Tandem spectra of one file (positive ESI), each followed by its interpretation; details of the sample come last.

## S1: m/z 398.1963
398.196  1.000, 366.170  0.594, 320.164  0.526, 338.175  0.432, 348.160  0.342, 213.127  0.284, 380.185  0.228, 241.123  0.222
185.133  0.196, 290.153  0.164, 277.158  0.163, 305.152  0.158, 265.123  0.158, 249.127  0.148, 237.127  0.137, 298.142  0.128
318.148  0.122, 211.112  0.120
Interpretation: The ion is C23H28NO5+. tR 852 s.
Peak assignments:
  185.133: C14H17+
  211.112: C15H15O+
  213.127: C15H17O+
  237.127: C17H17O+
  241.123: C16H17O2+
  249.127: C18H17O+
  265.123: C18H17O2+
  277.158: C20H21O+
  290.153: C20H20NO+
  298.142: C18H20NO3+
  305.152: C21H21O2+ loss of C2H7NO3
  318.148: C21H20NO2+ loss of C2H8O3
  320.164: C21H22NO2+ loss of C2H6O3
  338.175: C21H24NO3+ loss of C2H4O2
  348.160: C22H22NO3+ loss of CH6O2
  366.170: C22H24NO4+ loss of CH4O
  380.185: C23H26NO4+ loss of H2O
  398.196: precursor

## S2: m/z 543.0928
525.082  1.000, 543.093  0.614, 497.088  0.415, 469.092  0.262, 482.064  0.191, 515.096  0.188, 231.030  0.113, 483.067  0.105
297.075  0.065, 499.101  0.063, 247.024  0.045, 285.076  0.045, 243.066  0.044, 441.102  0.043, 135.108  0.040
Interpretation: The ion is C29H19O11+. tR 855 s.
Peak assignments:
  231.030: C12H7O5+
  243.066: C14H11O4+
  247.024: C12H7O6+
  297.075: C17H13O5+
  469.092: C27H17O8+ loss of C2H2O3
  482.064: C27H14O9+•
  497.088: C28H17O9+ loss of CH2O2
  499.101: C28H19O9+ loss of CO2
  515.096: C28H19O10+ loss of CO
  525.082: C29H17O10+ loss of H2O
  543.093: precursor

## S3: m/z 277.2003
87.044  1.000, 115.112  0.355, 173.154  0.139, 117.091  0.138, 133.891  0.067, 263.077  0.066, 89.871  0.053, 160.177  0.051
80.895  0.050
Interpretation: Ion C14H29O5+, likely [M+H]+ of C14H28O5; structure open. tR 856 s.
Peak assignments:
  87.044: C4H7O2+
  115.112: C7H15O+
  117.091: C6H13O2+
  173.154: C10H21O2+

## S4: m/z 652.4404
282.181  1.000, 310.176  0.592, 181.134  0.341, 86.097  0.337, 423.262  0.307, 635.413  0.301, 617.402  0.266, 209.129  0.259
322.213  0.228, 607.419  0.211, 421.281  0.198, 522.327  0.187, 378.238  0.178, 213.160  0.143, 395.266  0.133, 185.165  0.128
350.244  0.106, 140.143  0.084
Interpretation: Ion C32H58N7O7+, likely [M+NH4]+ of C32H54N6O7; structure open. Likely class: Carboxylic acids and derivatives. tR 859 s.
Peak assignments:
  86.097: C5H12N+
  140.143: C9H18N+
  181.134: C10H17N2O+
  185.165: C10H21N2O+
  209.129: C11H17N2O2+
  213.160: C11H21N2O2+
  282.181: C14H24N3O3+
  322.213: C17H28N3O3+
  350.244: C19H32N3O3+
  378.238: C20H32N3O4+
  395.266: C20H35N4O4+
  421.281: C22H37N4O4+
  522.327: C26H44N5O6+
  607.419: C31H55N6O6+ loss of CH3NO
  617.402: C32H53N6O6+ loss of H2O + NH3
  635.413: C32H55N6O7+ loss of NH3

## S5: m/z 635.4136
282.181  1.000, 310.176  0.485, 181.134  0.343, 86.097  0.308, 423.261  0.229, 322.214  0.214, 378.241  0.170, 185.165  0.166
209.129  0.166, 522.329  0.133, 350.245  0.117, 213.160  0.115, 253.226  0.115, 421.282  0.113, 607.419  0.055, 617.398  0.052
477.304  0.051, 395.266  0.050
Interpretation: Ion C32H55N6O7+, likely [M+H]+ of C32H54N6O7; structure open. Likely class: Carboxylic acids and derivatives. tR 860 s.
Peak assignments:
  86.097: C5H12N+
  181.134: C10H17N2O+
  185.165: C10H21N2O+
  209.129: C11H17N2O2+
  213.160: C11H21N2O2+
  282.181: C14H24N3O3+
  310.176: C15H24N3O4+
  322.214: C17H28N3O3+
  350.245: C19H32N3O3+
  395.266: C20H35N4O4+
  421.282: C22H37N4O4+
  423.261: C21H35N4O5+
  477.304: C20H41N6O7+
  522.329: C26H44N5O6+
  607.419: C31H55N6O6+ loss of CO

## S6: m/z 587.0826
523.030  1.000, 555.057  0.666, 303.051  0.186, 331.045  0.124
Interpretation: Ion C30H19O13+, likely [M+H]+ of C30H18O13; structure open. tR 860 s.
Peak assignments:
  303.051: C15H11O7+
  331.045: C16H11O8+
  555.057: C29H15O12+ loss of CH4O

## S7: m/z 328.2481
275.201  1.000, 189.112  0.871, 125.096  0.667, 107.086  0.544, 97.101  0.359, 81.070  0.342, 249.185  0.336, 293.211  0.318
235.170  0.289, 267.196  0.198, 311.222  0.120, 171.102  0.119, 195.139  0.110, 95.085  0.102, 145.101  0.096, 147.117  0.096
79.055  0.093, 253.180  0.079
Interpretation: The ion is C18H34NO4+. tR 861 s.
Peak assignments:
  79.055: C6H7+
  81.070: C6H9+
  95.085: C7H11+
  97.101: C7H13+
  107.086: C8H11+
  125.096: C8H13O+
  145.101: C11H13+
  147.117: C11H15+
  171.102: C9H15O3+
  189.112: C9H17O4+
  195.139: C12H19O2+
  235.170: C15H23O2+ loss of C3H11NO2
  249.185: C16H25O2+ loss of C2H9NO2
  253.180: C15H25O3+ loss of C3H9NO
  267.196: C16H27O3+ loss of C2H7NO
  275.201: C18H27O2+ loss of 2 H2O + NH3
  293.211: C18H29O3+ loss of H2O + NH3
  311.222: C18H31O4+ loss of NH3

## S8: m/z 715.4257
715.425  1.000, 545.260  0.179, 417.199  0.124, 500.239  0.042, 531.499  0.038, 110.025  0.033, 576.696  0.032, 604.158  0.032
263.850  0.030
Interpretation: No annotation. tR 862 s.

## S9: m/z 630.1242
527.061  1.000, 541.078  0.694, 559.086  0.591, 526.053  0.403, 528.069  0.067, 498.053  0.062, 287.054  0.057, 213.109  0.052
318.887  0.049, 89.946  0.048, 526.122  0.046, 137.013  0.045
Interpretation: No annotation. tR 863 s.

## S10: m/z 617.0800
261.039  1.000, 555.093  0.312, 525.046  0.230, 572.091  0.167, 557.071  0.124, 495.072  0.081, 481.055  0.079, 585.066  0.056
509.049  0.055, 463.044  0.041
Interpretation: No annotation. tR 875 s.

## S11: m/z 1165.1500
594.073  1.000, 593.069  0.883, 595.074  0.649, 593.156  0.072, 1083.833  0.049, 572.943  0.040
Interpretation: No confident match or formula. tR 876 s.

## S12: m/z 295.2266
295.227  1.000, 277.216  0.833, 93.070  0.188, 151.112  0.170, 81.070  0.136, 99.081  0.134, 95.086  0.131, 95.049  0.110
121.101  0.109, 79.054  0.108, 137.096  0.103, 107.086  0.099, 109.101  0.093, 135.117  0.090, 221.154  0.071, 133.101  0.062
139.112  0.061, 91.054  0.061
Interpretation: Ion C18H31O3+, likely [M+H]+ of C18H30O3; structure open. tR 879 s.
Peak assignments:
  79.054: C6H7+
  81.070: C6H9+
  91.054: C7H7+
  93.070: C7H9+
  95.049: C6H7O+
  95.086: C7H11+
  99.081: C6H11O+
  107.086: C8H11+
  109.101: C8H13+
  121.101: C9H13+
  133.101: C10H13+
  135.117: C10H15+
  137.096: C9H13O+
  139.112: C9H15O+
  151.112: C10H15O+
  221.154: C14H21O2+ loss of C4H10O
  277.216: C18H29O2+ loss of H2O
  295.227: precursor

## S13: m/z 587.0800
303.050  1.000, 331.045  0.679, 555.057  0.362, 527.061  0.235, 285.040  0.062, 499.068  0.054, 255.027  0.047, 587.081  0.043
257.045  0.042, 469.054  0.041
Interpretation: Ion C30H19O13+, likely [M+H]+ of C30H18O13; structure open. tR 895 s.
Peak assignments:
  257.045: C14H9O5+
  285.040: C15H9O6+
  303.050: C15H11O7+
  331.045: C16H11O8+
  499.068: C27H15O10+ loss of C3H4O3
  527.061: C28H15O11+ loss of C2H4O2
  555.057: C29H15O12+ loss of CH4O
  587.081: precursor

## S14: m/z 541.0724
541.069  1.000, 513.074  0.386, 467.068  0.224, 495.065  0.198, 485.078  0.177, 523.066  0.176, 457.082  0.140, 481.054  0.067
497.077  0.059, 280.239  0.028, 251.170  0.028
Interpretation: No confident match or formula. tR 897 s.

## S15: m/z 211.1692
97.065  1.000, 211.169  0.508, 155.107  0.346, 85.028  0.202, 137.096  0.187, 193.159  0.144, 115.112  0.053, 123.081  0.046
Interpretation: The ion is C13H23O2+. tR 901 s.
Peak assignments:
  85.028: C4H5O2+
  97.065: C6H9O+
  115.112: C7H15O+ loss of C6H8O
  123.081: C8H11O+ loss of C5H12O
  137.096: C9H13O+ loss of C4H10O
  155.107: C9H15O2+ loss of C4H8
  193.159: C13H21O+ loss of H2O
  211.169: precursor

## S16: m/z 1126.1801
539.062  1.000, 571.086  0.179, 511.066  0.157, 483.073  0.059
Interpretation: No annotation. tR 907 s.

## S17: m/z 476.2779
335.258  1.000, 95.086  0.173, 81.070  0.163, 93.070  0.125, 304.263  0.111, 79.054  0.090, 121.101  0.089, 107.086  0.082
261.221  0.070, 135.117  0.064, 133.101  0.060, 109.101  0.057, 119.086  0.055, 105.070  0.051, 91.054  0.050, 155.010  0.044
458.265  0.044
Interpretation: Fragments are those of a lysophosphatidylethanolamine. Mass fits LPE 18:3, C23H42NO7P, as [M+H]+. tR 907 s.
Peak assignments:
  79.054: C6H7+
  81.070: C6H9+
  91.054: C7H7+
  93.070: C7H9+
  95.086: C7H11+
  105.070: C8H9+
  107.086: C8H11+
  109.101: C8H13+
  119.086: C9H11+
  121.101: C9H13+
  133.101: C10H13+
  135.117: C10H15+
  155.010: C3H8O5P+
  261.221: C18H29O+
  304.263: C20H34NO+
  335.258: C21H35O3+
  458.265: C23H41NO6P+ loss of H2O

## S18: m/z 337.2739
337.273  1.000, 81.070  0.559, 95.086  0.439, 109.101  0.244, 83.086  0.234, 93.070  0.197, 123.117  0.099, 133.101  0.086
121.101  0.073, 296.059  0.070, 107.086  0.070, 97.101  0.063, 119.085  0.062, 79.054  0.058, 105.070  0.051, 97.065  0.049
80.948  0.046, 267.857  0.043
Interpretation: The ion is C21H37O3+. tR 919 s.
Peak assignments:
  79.054: C6H7+
  81.070: C6H9+
  83.086: C6H11+
  93.070: C7H9+
  95.086: C7H11+
  97.065: C6H9O+
  97.101: C7H13+
  105.070: C8H9+
  107.086: C8H11+
  109.101: C8H13+
  119.085: C9H11+
  121.101: C9H13+
  123.117: C9H15+
  133.101: C10H13+
  337.273: precursor

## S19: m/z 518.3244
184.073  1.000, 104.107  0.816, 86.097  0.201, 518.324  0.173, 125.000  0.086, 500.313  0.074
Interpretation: lysophosphatidylcholine; LPC 18:3; C26H48NO7P; [M+H]+. tR 921 s.
Peak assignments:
  86.097: C5H12N+
  104.107: C5H14NO+
  125.000: C2H6O4P+
  184.073: C5H15NO4P+
  500.313: C26H47NO6P+ loss of H2O
  518.324: precursor

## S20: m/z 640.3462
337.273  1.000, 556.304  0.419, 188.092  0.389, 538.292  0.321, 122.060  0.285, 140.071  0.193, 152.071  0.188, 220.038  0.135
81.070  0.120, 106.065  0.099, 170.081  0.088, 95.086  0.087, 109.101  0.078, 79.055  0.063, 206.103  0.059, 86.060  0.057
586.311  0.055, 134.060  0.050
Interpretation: Ion C29H55NO12P+, likely [M+H]+ of C29H54NO12P; structure open. tR 928 s.
Candidates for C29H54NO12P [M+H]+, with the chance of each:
  CCCCCC=CCC=CCCCCCCCC(=O)OCC(O)COP(=O)(O)OCCNCC1(O)OCC(O)C(O)C1O: 0.39
  CCCCCC=CCC=CCCCCCCCC(=O)OC(CO)COP(=O)(O)OCCNCC1(O)OCC(O)C(O)C1O: 0.27
  Hexosyl LPE 18:2, CCCCCC=CCC=CCCCCCCCC(=O)OC(CO)COP(=O)(O)OCCNC1OC(CO)C(O)C(O)C1O: 0.06
  not listed: 0.28
Peak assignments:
  79.055: C6H7+
  81.070: C6H9+
  86.060: C4H8NO+
  95.086: C7H11+
  106.065: C7H8N+
  109.101: C8H13+
  122.060: C7H8NO+
  134.060: C8H8NO+
  140.071: C7H10NO2+
  152.071: C8H10NO2+
  170.081: C8H12NO3+
  188.092: C8H14NO4+
  206.103: C8H16NO5+
  220.038: C7H11NO5P+
  337.273: C21H37O3+
  538.292: C28H45NO7P+
  556.304: C28H47NO8P+ loss of CH8O4

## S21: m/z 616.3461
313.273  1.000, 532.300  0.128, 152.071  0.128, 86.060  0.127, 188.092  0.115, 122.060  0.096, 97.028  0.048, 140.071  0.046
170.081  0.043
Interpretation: Ion C27H55NO12P+, likely [M+H]+ of C27H54NO12P; structure open. Likely class: Glycerophospholipids. tR 949 s.
Peak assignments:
  86.060: C4H8NO+
  97.028: C5H5O2+
  122.060: C7H8NO+
  140.071: C7H10NO2+
  152.071: C8H10NO2+
  170.081: C8H12NO3+
  188.092: C8H14NO4+
  313.273: C19H37O3+

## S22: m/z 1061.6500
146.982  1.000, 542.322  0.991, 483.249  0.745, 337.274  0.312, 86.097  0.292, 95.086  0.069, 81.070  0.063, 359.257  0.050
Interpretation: The ion is C52H100N2NaO14P2+. Likely class: Glycerophospholipids. tR 953 s.
Peak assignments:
  81.070: C6H9+
  86.097: C5H12N+
  95.086: C7H11+
  146.982: C2H5NaO4P+

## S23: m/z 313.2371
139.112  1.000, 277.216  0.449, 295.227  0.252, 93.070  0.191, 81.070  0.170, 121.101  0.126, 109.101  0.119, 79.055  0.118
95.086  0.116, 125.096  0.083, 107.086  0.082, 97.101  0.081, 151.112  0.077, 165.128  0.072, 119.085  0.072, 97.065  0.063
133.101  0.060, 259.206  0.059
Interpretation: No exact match. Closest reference: FA 18:2;O3 ([M+H-H2O]+ 311.2217), shifted by +2.0157 (+H2). That gives C18H33O4+. The scaffold is a hypothesis. tR 955 s.
Peak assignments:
  79.055: C6H7+
  81.070: C6H9+
  93.070: C7H9+
  95.086: C7H11+
  97.065: C6H9O+
  97.101: C7H13+
  107.086: C8H11+
  109.101: C8H13+
  119.085: C9H11+
  121.101: C9H13+
  125.096: C8H13O+
  133.101: C10H13+
  139.112: C9H15O+
  151.112: C10H15O+
  165.128: C11H17O+
  259.206: C18H27O+ loss of 3 H2O
  277.216: C18H29O2+ loss of 2 H2O
  295.227: C18H31O3+ loss of H2O

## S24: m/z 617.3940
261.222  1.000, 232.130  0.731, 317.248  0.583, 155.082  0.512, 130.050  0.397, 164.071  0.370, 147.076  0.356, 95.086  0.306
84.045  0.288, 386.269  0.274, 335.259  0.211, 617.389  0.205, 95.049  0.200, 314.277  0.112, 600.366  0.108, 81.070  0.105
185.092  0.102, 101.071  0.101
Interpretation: Ion C33H53N4O7+, likely [M+H]+ of C33H52N4O7; structure open. tR 959 s.
Peak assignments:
  81.070: C6H9+
  84.045: C4H6NO+
  95.049: C6H7O+
  95.086: C7H11+
  101.071: C4H9N2O+
  130.050: C5H8NO3+
  147.076: C5H11N2O3+
  155.082: C7H11N2O2+
  164.071: C9H10NO2+
  185.092: C8H13N2O3+
  232.130: C9H18N3O4+
  261.222: C18H29O+
  317.248: C21H33O2+
  335.259: C21H35O3+
  386.269: C24H36NO3+
  600.366: C33H50N3O7+ loss of NH3
  617.389: precursor

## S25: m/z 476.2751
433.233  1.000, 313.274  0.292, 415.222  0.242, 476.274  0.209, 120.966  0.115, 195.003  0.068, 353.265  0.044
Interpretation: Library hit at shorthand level: LPE 16:0 | C21H44NO7P | [M+Na]+. Compound class: lysophosphatidylethanolamine. tR 974 s.
Peak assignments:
  195.003: C3H9NaO6P+
  313.274: C19H37O3+
  353.265: C19H38NaO4+
  415.222: C19H37NaO6P+ loss of C2H7NO
  433.233: C19H39NaO7P+ loss of C2H5N
  476.274: precursor

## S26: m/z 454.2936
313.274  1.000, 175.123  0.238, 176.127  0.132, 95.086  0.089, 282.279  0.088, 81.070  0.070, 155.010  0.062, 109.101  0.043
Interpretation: lysophosphatidylethanolamine; LPE 16:0; C21H44NO7P; [M+H]+. tR 977 s.
Peak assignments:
  81.070: C6H9+
  95.086: C7H11+
  109.101: C8H13+
  155.010: C3H8O5P+
  282.279: C18H36NO+
  313.274: C19H37O3+

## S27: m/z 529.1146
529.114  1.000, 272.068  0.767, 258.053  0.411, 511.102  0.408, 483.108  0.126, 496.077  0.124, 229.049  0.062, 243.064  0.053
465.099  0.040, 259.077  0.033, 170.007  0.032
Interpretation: Ion C29H21O10+, likely [M+H]+ of C29H20O10; structure open. Likely class: Naphthopyrans. tR 983 s.
Candidates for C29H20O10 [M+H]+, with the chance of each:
  Ustilaginoidin P, Cc1cc(O)c2c(O)c3c(O)cc(=O)c(-c4c(=O)cc(O)c5c(O)c6c(O)c(C)c(C)oc6cc45)c3cc2o1: 0.12
  not listed: 0.88
Peak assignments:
  229.049: C13H9O4+
  243.064: C14H11O4+
  258.053: C14H10O5+•
  259.077: C18H11O2+
  272.068: C15H12O5+•
  465.099: C28H17O7+ loss of CH2O2 + H2O
  483.108: C28H19O8+ loss of CH2O2
  496.077: C28H16O9+•
  511.102: C29H19O9+ loss of H2O
  529.114: precursor

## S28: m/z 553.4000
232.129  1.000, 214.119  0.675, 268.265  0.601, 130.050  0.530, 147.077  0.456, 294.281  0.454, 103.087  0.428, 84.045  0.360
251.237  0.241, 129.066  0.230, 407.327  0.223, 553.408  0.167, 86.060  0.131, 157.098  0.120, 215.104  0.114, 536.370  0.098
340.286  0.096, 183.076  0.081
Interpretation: The ion is C29H53N4O6+. tR 985 s.
Peak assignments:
  84.045: C4H6NO+
  86.060: C4H8NO+
  103.087: C4H11N2O+
  129.066: C5H9N2O2+
  130.050: C5H8NO3+
  147.077: C5H11N2O3+
  157.098: C7H13N2O2+
  183.076: C8H11N2O3+
  214.119: C9H16N3O3+
  215.104: C9H15N2O4+
  232.129: C9H18N3O4+
  251.237: C17H31O+
  268.265: C17H34NO+
  294.281: C19H36NO+
  340.286: C20H38NO3+
  407.327: C24H43N2O3+
  536.370: C29H50N3O6+ loss of NH3

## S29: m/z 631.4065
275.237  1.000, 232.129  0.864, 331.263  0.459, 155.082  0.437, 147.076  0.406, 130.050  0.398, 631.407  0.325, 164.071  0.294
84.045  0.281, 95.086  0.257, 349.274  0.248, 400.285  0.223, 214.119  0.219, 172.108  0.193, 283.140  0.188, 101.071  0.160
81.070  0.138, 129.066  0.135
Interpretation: Ion C34H55N4O7+, likely [M+H]+ of C34H54N4O7; structure open. tR 987 s.
Candidates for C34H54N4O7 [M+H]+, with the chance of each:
  C=C1NC(=O)C(C)C(CCC(C)C(=O)C=CC(C)=CCCC(C)CCCC)OC(=O)C(CCC(N)=O)NC(=O)C(C)CNC1=O (in silico): 0.13
  not listed: 0.87
Peak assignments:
  81.070: C6H9+
  84.045: C4H6NO+
  95.086: C7H11+
  101.071: C4H9N2O+
  129.066: C5H9N2O2+
  130.050: C5H8NO3+
  147.076: C5H11N2O3+
  155.082: C7H11N2O2+
  164.071: C9H10NO2+
  172.108: C7H14N3O2+
  214.119: C9H16N3O3+
  232.129: C9H18N3O4+
  275.237: C19H31O+
  283.140: C12H19N4O4+
  331.263: C22H35O2+
  349.274: C22H37O3+
  400.285: C25H38NO3+
  631.407: precursor

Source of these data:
Organism: Fusarium culmorum
MS platform: Q-Exactive
Preparation in this study: Extracts from PDA agar plates; untargeted LC-MS/MS on a Q-Exactive.
Medium: PDA agar
Treatment: monoculture
Study: Fusarium - Serratia Interaction
MassIVE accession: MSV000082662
